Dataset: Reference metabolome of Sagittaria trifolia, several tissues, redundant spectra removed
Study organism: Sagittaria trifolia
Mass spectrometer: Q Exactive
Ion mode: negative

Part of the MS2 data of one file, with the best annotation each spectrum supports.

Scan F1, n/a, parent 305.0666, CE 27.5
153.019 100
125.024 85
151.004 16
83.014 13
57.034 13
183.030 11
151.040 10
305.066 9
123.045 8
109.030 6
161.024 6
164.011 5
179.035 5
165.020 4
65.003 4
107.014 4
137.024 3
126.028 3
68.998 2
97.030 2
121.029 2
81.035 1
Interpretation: Composition C15H13O7-; not identified further. Estimated probability 1.00.
Annotated peaks: m/z 305.066 precursor; m/z 183.030 C8H7O5- loss of C7H6O2; m/z 179.035 C9H7O4- loss of C6H6O3; m/z 165.020 C8H5O4- loss of C7H8O3; m/z 161.024 C9H5O3- loss of C6H8O4; m/z 153.019 C7H5O4- loss of C8H8O3; m/z 151.040 C8H7O3- loss of C7H6O4; m/z 125.024 C6H5O3- loss of C9H8O4; m/z 123.045 C7H7O2- loss of C8H6O5; m/z 109.030 C6H5O2- loss of C9H8O5; m/z 83.014 C4H3O2-; m/z 65.003 C4HO-; m/z 57.034 C3H5O-

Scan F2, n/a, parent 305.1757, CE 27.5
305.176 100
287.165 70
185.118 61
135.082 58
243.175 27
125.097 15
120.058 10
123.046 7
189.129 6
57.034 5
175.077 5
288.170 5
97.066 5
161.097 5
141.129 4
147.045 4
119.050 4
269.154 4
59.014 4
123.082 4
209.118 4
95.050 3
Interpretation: Level 3: C18H26O4 | [M-H]- | CC=C1C(=O)C=CC1CCC(=O)CCCCCCCC(=O)O or isomer.
Annotated peaks: m/z 305.176 precursor; m/z 287.165 C18H23O3- loss of H2O; m/z 269.154 C18H21O2- loss of 2 H2O; m/z 243.175 C17H23O- loss of CH2O3; m/z 209.118 C12H17O3- loss of C6H8O; m/z 185.118 C10H17O3- loss of C8H8O; m/z 175.077 C11H11O2- loss of C7H14O2; m/z 147.045 C9H7O2- loss of C9H18O2; m/z 141.129 C9H17O- loss of C9H8O3; m/z 135.082 C9H11O- loss of C9H14O3; m/z 125.097 C8H13O- loss of C10H12O3; m/z 123.082 C8H11O- loss of C10H14O3; m/z 120.058 C8H8O-•; m/z 119.050 C8H7O- loss of C10H18O3; m/z 97.066 C6H9O-; m/z 95.050 C6H7O-; m/z 57.034 C3H5O-

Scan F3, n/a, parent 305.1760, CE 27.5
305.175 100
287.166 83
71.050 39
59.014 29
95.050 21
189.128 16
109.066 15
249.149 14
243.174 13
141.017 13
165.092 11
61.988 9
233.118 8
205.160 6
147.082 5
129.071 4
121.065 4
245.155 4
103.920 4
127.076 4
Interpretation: Composition C18H25O4-; not identified further. Estimated probability 1.00.
Annotated peaks: m/z 305.175 precursor; m/z 287.166 C18H23O3- loss of H2O; m/z 249.149 C15H21O3- loss of C3H4O; m/z 245.155 C16H21O2- loss of C2H4O2; m/z 233.118 C14H17O3- loss of C4H8O; m/z 205.160 C14H21O- loss of C4H4O3; m/z 189.128 C13H17O- loss of C5H8O3; m/z 165.092 C10H13O2- loss of C8H12O2; m/z 147.082 C10H11O- loss of C8H14O3; m/z 129.071 C10H9- loss of C8H16O4; m/z 127.076 C7H11O2- loss of C11H14O2; m/z 121.065 C8H9O- loss of C10H16O3; m/z 109.066 C7H9O- loss of C11H16O3; m/z 95.050 C6H7O-; m/z 71.050 C4H7O-; m/z 59.014 C2H3O2-
